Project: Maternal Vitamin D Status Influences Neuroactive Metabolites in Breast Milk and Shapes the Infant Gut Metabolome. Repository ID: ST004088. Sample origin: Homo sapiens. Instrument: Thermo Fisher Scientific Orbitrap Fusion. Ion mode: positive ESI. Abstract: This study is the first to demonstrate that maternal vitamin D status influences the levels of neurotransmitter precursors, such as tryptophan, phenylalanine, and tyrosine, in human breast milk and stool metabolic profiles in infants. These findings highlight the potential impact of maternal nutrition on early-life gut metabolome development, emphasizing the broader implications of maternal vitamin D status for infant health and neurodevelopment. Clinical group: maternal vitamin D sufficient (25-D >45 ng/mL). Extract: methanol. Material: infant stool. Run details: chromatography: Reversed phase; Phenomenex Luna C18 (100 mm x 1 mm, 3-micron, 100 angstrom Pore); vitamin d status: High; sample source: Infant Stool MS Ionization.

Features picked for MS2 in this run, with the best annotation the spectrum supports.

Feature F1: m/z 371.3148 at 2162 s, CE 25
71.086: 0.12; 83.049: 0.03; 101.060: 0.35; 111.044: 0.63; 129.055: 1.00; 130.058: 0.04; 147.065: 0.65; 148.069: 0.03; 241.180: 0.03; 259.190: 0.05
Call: Neutral formula C22H42O4 ([M+H]+); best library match Di(2-ethylhexyl) adipate, SMILES CCCCC(CC)COC(=O)CCCCC(=O)OCC(CC)CCCC. Belongs to Lipids and lipid-like molecules > Fatty Acyls.
Peaks: 71.086 C5H11+ | 83.049 C5H7O+ | 101.060 C5H9O2+ | 111.044 C6H7O2+ | 129.055 C6H9O3+ | 147.065 C6H11O4+ | 241.180 C14H25O3+ | 259.190 C14H27O4+

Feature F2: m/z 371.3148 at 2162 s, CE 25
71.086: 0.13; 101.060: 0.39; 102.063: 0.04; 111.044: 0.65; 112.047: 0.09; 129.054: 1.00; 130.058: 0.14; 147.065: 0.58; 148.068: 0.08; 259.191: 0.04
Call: Level 2: Di(2-ethylhexyl) adipate | C22H42O4 | [M+H]+ | C(CC)(CCCC)COC(=O)CCCCC(=O)OCC(CC)CCCC. Belongs to Lipids and lipid-like molecules > Fatty Acyls.
Peaks: 71.086 C5H11+ | 101.060 C5H9O2+ | 111.044 C6H7O2+ | 129.054 C6H9O3+ | 147.065 C6H11O4+ | 259.191 C14H27O4+

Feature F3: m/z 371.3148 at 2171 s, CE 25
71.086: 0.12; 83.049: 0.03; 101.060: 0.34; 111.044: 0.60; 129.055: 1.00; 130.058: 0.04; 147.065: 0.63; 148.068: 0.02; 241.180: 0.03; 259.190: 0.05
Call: C22H42O4, seen as [M+H]+. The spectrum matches Di(2-ethylhexyl) adipate, CCCCC(CC)COC(=O)CCCCC(=O)OCC(CC)CCCC (MSI level 2). (Fatty Acyls).
Peaks: 71.086 C5H11+ | 83.049 C5H7O+ | 101.060 C5H9O2+ | 111.044 C6H7O2+ | 129.055 C6H9O3+ | 147.065 C6H11O4+ | 241.180 C14H25O3+ | 259.190 C14H27O4+

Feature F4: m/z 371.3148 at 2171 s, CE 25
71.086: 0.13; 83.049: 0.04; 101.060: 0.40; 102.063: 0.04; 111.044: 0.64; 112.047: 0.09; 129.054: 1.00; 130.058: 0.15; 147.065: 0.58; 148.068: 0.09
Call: [M+H]+, C22H42O4, CCCCC(CC)COC(=O)CCCCC(=O)OCC(CC)CCCC, Di(2-ethylhexyl) adipate [level 2]. (Lipids and lipid-like molecules > Fatty Acyls).
Peaks: 71.086 C5H11+ | 83.049 C5H7O+ | 101.060 C5H9O2+ | 111.044 C6H7O2+ | 129.054 C6H9O3+ | 147.065 C6H11O4+

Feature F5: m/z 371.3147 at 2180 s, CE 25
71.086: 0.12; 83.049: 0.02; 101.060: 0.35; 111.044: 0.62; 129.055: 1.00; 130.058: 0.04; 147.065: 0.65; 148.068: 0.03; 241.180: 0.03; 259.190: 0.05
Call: Neutral formula C22H42O4 ([M+H]+); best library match Di(2-ethylhexyl) adipate, SMILES CCCCC(CC)COC(=O)CCCCC(=O)OCC(CC)CCCC. Stereochemistry is not determined. Belongs to Lipids and lipid-like molecules > Fatty Acyls.
Peaks: 71.086 C5H11+ | 83.049 C5H7O+ | 101.060 C5H9O2+ | 111.044 C6H7O2+ | 129.055 C6H9O3+ | 147.065 C6H11O4+ | 241.180 C14H25O3+ | 259.190 C14H27O4+

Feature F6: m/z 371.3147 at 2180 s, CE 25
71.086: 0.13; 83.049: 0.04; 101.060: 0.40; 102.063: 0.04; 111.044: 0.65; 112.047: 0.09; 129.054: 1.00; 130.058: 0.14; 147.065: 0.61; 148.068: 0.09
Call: Level 2: Di(2-ethylhexyl) adipate | C22H42O4 | [M+H]+ | CCCCC(CC)COC(=O)CCCCC(=O)OCC(CC)CCCC Stereochemistry is not determined. Compound class: Lipids and lipid-like molecules > Fatty Acyls.
Peaks: 71.086 C5H11+ | 83.049 C5H7O+ | 101.060 C5H9O2+ | 111.044 C6H7O2+ | 129.054 C6H9O3+ | 147.065 C6H11O4+

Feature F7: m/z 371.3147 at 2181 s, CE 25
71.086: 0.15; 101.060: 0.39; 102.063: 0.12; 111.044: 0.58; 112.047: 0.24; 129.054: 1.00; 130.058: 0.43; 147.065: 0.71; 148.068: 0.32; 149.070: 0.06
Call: [M+H]+ of C22H42O4. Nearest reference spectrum Di(2-ethylhexyl) adipate, C(CC)CC(CC)COC(=O)CCCCC(=O)OCC(CC)CCCC; the fit is partial, so an isomer is as likely. Compound class: Lipids and lipid-like molecules / Fatty Acyls.
Peaks: 71.086 C5H11+ | 101.060 C5H9O2+ | 111.044 C6H7O2+ | 129.054 C6H9O3+ | 147.065 C6H11O4+

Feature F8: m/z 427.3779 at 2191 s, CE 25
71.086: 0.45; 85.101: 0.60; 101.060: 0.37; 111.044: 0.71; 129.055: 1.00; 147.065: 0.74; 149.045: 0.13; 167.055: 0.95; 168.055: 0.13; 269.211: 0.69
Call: Likely formula C26H50O4 ([M+H]+, ion C26H51O4+). Class: Fatty Acyls. Estimated probability 0.99.
Candidates for C26H50O4 [M+H]+, with the chance of each: bis(8-methylnonyl) hexanedioate, CC(C)CCCCCCCOC(=O)CCCCC(=O)OCCCCCCCC(C)C: 0.13 | didecyl hexanedioate, CCCCCCCCCCOC(=O)CCCCC(=O)OCCCCCCCCCC: 0.05 | CC(C)CCCC(C)CCOC(=O)CCCCC(=O)OCCC(C)CCCC(C)C (in silico): 0.04 | bis(5-methyl-2-propan-2-ylhexyl) hexanedioate, CC(C)CCC(COC(=O)CCCCC(=O)OCC(CCC(C)C)C(C)C)C(C)C: 0.04 | bis(2-ethyloctyl) hexanedioate, CCCCCCC(CC)COC(=O)CCCCC(=O)OCC(CC)CCCCCC: 0.04 | other: 0.70
Peaks: 71.086 C5H11+ | 85.101 C6H13+ | 101.060 C5H9O2+ | 111.044 C6H7O2+ | 129.055 C6H9O3+ | 147.065 C6H11O4+ | 269.211 C16H29O3+

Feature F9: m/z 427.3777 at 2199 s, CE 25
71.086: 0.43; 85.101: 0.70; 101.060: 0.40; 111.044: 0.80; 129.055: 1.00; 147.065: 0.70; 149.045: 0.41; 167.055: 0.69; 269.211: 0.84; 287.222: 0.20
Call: Likely formula C26H50O4 ([M+H]+, ion C26H51O4+). Class: Fatty Acyls. Estimated probability 0.99.
Candidates for C26H50O4 [M+H]+, with the chance of each: bis(8-methylnonyl) hexanedioate, CC(C)CCCCCCCOC(=O)CCCCC(=O)OCCCCCCCC(C)C: 0.13 | didecyl hexanedioate, CCCCCCCCCCOC(=O)CCCCC(=O)OCCCCCCCCCC: 0.05 | CC(C)CCCC(C)CCOC(=O)CCCCC(=O)OCCC(C)CCCC(C)C (in silico): 0.04 | bis(5-methyl-2-propan-2-ylhexyl) hexanedioate, CC(C)CCC(COC(=O)CCCCC(=O)OCC(CCC(C)C)C(C)C)C(C)C: 0.04 | bis(2-ethyloctyl) hexanedioate, CCCCCCC(CC)COC(=O)CCCCC(=O)OCC(CC)CCCCCC: 0.04 | other: 0.70
Peaks: 71.086 C5H11+ | 85.101 C6H13+ | 101.060 C5H9O2+ | 111.044 C6H7O2+ | 129.055 C6H9O3+ | 147.065 C6H11O4+ | 269.211 C16H29O3+ | 287.222 C16H31O4+

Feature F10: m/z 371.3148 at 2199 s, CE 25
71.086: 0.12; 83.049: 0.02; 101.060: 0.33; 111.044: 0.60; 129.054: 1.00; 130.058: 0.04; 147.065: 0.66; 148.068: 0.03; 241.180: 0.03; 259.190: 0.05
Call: C22H42O4, seen as [M+H]+. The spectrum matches Di(2-ethylhexyl) adipate, CCCCC(CC)COC(=O)CCCCC(=O)OCC(CC)CCCC (MSI level 2). Class: Fatty Acyls.
Peaks: 71.086 C5H11+ | 83.049 C5H7O+ | 101.060 C5H9O2+ | 111.044 C6H7O2+ | 129.054 C6H9O3+ | 147.065 C6H11O4+ | 241.180 C14H25O3+ | 259.190 C14H27O4+

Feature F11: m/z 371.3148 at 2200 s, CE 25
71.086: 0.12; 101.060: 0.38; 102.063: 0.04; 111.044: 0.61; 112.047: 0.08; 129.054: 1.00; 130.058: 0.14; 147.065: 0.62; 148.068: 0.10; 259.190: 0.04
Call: Neutral formula C22H42O4 ([M+H]+); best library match Di(2-ethylhexyl) adipate, SMILES CCCCC(CC)COC(=O)CCCCC(=O)OCC(CC)CCCC. Class: Fatty Acyls.
Peaks: 71.086 C5H11+ | 101.060 C5H9O2+ | 111.044 C6H7O2+ | 129.054 C6H9O3+ | 147.065 C6H11O4+ | 259.190 C14H27O4+

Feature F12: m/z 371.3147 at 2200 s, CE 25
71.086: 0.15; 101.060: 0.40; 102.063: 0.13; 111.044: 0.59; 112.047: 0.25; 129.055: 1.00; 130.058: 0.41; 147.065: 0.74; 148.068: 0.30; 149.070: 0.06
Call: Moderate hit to Di(2-ethylhexyl) adipate, CCCCC(CC)COC(=O)CCCCC(=O)OCC(CC)CCCC; C22H42O4 as [M+H]+. The formula is firmer than the structure. Compound class: Lipids and lipid-like molecules / Fatty Acyls.
Peaks: 71.086 C5H11+ | 101.060 C5H9O2+ | 111.044 C6H7O2+ | 129.055 C6H9O3+ | 147.065 C6H11O4+

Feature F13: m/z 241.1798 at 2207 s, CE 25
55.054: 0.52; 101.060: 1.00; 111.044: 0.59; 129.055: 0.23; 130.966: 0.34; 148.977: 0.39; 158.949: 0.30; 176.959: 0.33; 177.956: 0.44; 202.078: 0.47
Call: Ion formula C14H25O3+; adduct and structure open. Another ion of the same compound would help confirm this. Estimated probability 0.96.
Peaks: 55.054 C4H7+ | 101.060 C5H9O2+ | 111.044 C6H7O2+ | 129.055 C6H9O3+

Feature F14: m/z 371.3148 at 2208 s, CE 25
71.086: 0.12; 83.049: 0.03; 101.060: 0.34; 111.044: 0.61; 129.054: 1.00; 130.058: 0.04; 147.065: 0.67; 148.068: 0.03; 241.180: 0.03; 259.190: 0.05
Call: C22H42O4, seen as [M+H]+. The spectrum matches Di(2-ethylhexyl) adipate, C(CC)(CCCC)COC(=O)CCCCC(=O)OCC(CC)CCCC (MSI level 2). Isomers are not excluded. Class: Fatty Acyls.
Peaks: 71.086 C5H11+ | 83.049 C5H7O+ | 101.060 C5H9O2+ | 111.044 C6H7O2+ | 129.054 C6H9O3+ | 147.065 C6H11O4+ | 241.180 C14H25O3+ | 259.190 C14H27O4+

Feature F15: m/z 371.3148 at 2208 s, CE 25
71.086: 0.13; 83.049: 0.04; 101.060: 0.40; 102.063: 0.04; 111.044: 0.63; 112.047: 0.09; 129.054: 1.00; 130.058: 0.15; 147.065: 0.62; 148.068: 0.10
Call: [M+H]+, C22H42O4, CCCCC(CC)COC(=O)CCCCC(=O)OCC(CC)CCCC, Di(2-ethylhexyl) adipate [level 2] Stereochemistry is not determined. Class: Fatty Acyls.
Peaks: 71.086 C5H11+ | 83.049 C5H7O+ | 101.060 C5H9O2+ | 111.044 C6H7O2+ | 129.054 C6H9O3+ | 147.065 C6H11O4+

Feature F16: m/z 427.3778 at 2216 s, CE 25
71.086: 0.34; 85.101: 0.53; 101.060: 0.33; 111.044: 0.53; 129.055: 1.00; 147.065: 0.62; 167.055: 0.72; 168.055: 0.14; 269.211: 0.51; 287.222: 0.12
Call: Likely formula C26H50O4 ([M+H]+, ion C26H51O4+). Class: Fatty Acyls. Estimated probability 0.99.
Candidates for C26H50O4 [M+H]+, with the chance of each: bis(8-methylnonyl) hexanedioate, CC(C)CCCCCCCOC(=O)CCCCC(=O)OCCCCCCCC(C)C: 0.13 | didecyl hexanedioate, CCCCCCCCCCOC(=O)CCCCC(=O)OCCCCCCCCCC: 0.05 | CC(C)CCCC(C)CCOC(=O)CCCCC(=O)OCCC(C)CCCC(C)C (in silico): 0.04 | bis(5-methyl-2-propan-2-ylhexyl) hexanedioate, CC(C)CCC(COC(=O)CCCCC(=O)OCC(CCC(C)C)C(C)C)C(C)C: 0.04 | bis(2-ethyloctyl) hexanedioate, CCCCCCC(CC)COC(=O)CCCCC(=O)OCC(CC)CCCCCC: 0.04 | other: 0.70
Peaks: 71.086 C5H11+ | 85.101 C6H13+ | 101.060 C5H9O2+ | 111.044 C6H7O2+ | 129.055 C6H9O3+ | 147.065 C6H11O4+ | 269.211 C16H29O3+ | 287.222 C16H31O4+

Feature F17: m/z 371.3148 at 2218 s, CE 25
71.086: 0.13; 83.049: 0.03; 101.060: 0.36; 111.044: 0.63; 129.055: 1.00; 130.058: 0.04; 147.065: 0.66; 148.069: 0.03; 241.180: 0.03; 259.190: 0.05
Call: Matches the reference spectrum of Di(2-ethylhexyl) adipate. Formula C22H42O4, ion [M+H]+, structure CCCCC(CC)COC(=O)CCCCC(=O)OCC(CC)CCCC. Belongs to Fatty Acyls.
Peaks: 71.086 C5H11+ | 83.049 C5H7O+ | 101.060 C5H9O2+ | 111.044 C6H7O2+ | 129.055 C6H9O3+ | 147.065 C6H11O4+ | 241.180 C14H25O3+ | 259.190 C14H27O4+

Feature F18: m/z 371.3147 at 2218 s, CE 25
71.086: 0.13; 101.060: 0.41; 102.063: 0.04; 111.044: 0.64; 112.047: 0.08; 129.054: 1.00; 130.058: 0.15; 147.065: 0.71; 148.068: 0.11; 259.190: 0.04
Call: C22H42O4, seen as [M+H]+. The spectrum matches Di(2-ethylhexyl) adipate, CCCCC(CC)COC(=O)CCCCC(=O)OCC(CC)CCCC (MSI level 2). A positional isomer or stereoisomer could give the same spectrum. Compound class: Lipids and lipid-like molecules > Fatty Acyls.
Peaks: 71.086 C5H11+ | 101.060 C5H9O2+ | 111.044 C6H7O2+ | 129.054 C6H9O3+ | 147.065 C6H11O4+ | 259.190 C14H27O4+

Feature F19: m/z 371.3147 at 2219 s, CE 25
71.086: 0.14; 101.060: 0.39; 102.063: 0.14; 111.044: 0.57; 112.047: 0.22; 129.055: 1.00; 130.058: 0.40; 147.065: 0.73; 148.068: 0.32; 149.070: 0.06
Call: Level 3: C22H42O4 | [M+H]+ | Di(2-ethylhexyl) adipate or isomer | CCCCC(CC)COC(=O)CCCCC(=O)OCC(CC)CCCC. Class: Fatty Acyls.
Peaks: 71.086 C5H11+ | 101.060 C5H9O2+ | 111.044 C6H7O2+ | 129.055 C6H9O3+ | 147.065 C6H11O4+

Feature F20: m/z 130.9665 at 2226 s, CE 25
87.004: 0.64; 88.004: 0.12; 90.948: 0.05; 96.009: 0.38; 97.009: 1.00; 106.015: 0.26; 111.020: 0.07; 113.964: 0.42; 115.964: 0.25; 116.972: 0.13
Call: Unassigned.

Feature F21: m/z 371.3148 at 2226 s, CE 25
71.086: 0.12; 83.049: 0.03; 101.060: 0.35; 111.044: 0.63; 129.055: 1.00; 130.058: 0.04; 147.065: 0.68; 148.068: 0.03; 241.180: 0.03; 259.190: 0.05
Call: [M+H]+, C22H42O4, CCCCC(CC)COC(=O)CCCCC(=O)OCC(CC)CCCC, Di(2-ethylhexyl) adipate [level 2]. Belongs to Lipids and lipid-like molecules > Fatty Acyls.
Peaks: 71.086 C5H11+ | 83.049 C5H7O+ | 101.060 C5H9O2+ | 111.044 C6H7O2+ | 129.055 C6H9O3+ | 147.065 C6H11O4+ | 241.180 C14H25O3+ | 259.190 C14H27O4+

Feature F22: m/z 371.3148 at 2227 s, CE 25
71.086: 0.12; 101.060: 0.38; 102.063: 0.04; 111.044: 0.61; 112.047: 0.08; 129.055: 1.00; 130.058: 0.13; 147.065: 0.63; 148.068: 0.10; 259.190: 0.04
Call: Level 2: Di(2-ethylhexyl) adipate | C22H42O4 | [M+H]+ | CCC(CCCC)COC(=O)CCCCC(=O)OCC(CC)CCCC. Class: Fatty Acyls.
Peaks: 71.086 C5H11+ | 101.060 C5H9O2+ | 111.044 C6H7O2+ | 129.055 C6H9O3+ | 147.065 C6H11O4+ | 259.190 C14H27O4+

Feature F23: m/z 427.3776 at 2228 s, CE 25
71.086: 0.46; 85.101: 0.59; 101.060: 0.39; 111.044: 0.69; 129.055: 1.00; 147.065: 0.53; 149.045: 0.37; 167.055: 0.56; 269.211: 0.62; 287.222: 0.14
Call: Likely formula C26H50O4 ([M+H]+, ion C26H51O4+). Class: Fatty Acyls. Estimated probability 0.99.
Candidates for C26H50O4 [M+H]+, with the chance of each: bis(8-methylnonyl) hexanedioate, CC(C)CCCCCCCOC(=O)CCCCC(=O)OCCCCCCCC(C)C: 0.13 | didecyl hexanedioate, CCCCCCCCCCOC(=O)CCCCC(=O)OCCCCCCCCCC: 0.05 | CC(C)CCCC(C)CCOC(=O)CCCCC(=O)OCCC(C)CCCC(C)C (in silico): 0.04 | bis(5-methyl-2-propan-2-ylhexyl) hexanedioate, CC(C)CCC(COC(=O)CCCCC(=O)OCC(CCC(C)C)C(C)C)C(C)C: 0.04 | bis(2-ethyloctyl) hexanedioate, CCCCCCC(CC)COC(=O)CCCCC(=O)OCC(CC)CCCCCC: 0.04 | other: 0.70
Peaks: 71.086 C5H11+ | 85.101 C6H13+ | 101.060 C5H9O2+ | 111.044 C6H7O2+ | 129.055 C6H9O3+ | 147.065 C6H11O4+ | 269.211 C16H29O3+ | 287.222 C16H31O4+

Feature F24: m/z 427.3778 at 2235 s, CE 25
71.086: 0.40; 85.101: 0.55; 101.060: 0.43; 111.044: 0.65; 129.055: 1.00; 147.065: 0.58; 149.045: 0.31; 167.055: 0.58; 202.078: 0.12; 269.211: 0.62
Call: Likely formula C26H50O4 ([M+H]+, ion C26H51O4+). Class: Fatty Acyls. Estimated probability 0.99.
Candidates for C26H50O4 [M+H]+, with the chance of each: bis(8-methylnonyl) hexanedioate, CC(C)CCCCCCCOC(=O)CCCCC(=O)OCCCCCCCC(C)C: 0.13 | didecyl hexanedioate, CCCCCCCCCCOC(=O)CCCCC(=O)OCCCCCCCCCC: 0.05 | CC(C)CCCC(C)CCOC(=O)CCCCC(=O)OCCC(C)CCCC(C)C (in silico): 0.04 | bis(5-methyl-2-propan-2-ylhexyl) hexanedioate, CC(C)CCC(COC(=O)CCCCC(=O)OCC(CCC(C)C)C(C)C)C(C)C: 0.04 | bis(2-ethyloctyl) hexanedioate, CCCCCCC(CC)COC(=O)CCCCC(=O)OCC(CC)CCCCCC: 0.04 | other: 0.70
Peaks: 71.086 C5H11+ | 85.101 C6H13+ | 101.060 C5H9O2+ | 111.044 C6H7O2+ | 129.055 C6H9O3+ | 147.065 C6H11O4+ | 269.211 C16H29O3+

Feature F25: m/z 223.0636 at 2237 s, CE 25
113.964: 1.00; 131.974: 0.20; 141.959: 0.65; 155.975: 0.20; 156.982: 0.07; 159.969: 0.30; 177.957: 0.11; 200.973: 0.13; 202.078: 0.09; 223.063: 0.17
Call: No confident match or formula.

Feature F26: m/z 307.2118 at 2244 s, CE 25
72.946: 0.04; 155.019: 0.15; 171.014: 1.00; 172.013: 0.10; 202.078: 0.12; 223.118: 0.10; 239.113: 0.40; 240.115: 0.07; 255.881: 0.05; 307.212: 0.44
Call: Unassigned.

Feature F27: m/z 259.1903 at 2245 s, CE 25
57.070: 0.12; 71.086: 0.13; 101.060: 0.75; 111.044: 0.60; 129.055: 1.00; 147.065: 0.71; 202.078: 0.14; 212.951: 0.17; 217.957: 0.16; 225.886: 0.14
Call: Ion formula C14H27O4+; adduct and structure open. Estimated probability 1.00.
Peaks: 57.070 C4H9+ | 71.086 C5H11+ | 101.060 C5H9O2+ | 111.044 C6H7O2+ | 129.055 C6H9O3+ | 147.065 C6H11O4+

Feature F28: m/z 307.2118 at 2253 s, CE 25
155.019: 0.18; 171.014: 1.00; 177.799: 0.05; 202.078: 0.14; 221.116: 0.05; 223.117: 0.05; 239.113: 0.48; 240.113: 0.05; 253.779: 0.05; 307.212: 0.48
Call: No confident match or formula.

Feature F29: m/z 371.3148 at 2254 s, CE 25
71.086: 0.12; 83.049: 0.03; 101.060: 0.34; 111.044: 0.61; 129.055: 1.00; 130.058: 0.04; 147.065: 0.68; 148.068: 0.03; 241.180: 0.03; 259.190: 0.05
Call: Level 2: Di(2-ethylhexyl) adipate | C22H42O4 | [M+H]+ | CCCCC(CC)COC(=O)CCCCC(=O)OCC(CC)CCCC A positional isomer or stereoisomer could give the same spectrum. Class: Fatty Acyls.
Peaks: 71.086 C5H11+ | 83.049 C5H7O+ | 101.060 C5H9O2+ | 111.044 C6H7O2+ | 129.055 C6H9O3+ | 147.065 C6H11O4+ | 241.180 C14H25O3+ | 259.190 C14H27O4+

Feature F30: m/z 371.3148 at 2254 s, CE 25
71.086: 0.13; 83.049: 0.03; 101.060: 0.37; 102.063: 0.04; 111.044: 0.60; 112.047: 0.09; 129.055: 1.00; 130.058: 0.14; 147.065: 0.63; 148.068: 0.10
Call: [M+H]+ of Di(2-ethylhexyl) adipate (C22H42O4); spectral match. C(C)C(CCCC)COC(=O)CCCCC(=O)OCC(CC)CCCC. Compound class: Lipids and lipid-like molecules > Fatty Acyls.
Peaks: 71.086 C5H11+ | 83.049 C5H7O+ | 101.060 C5H9O2+ | 111.044 C6H7O2+ | 129.055 C6H9O3+ | 147.065 C6H11O4+
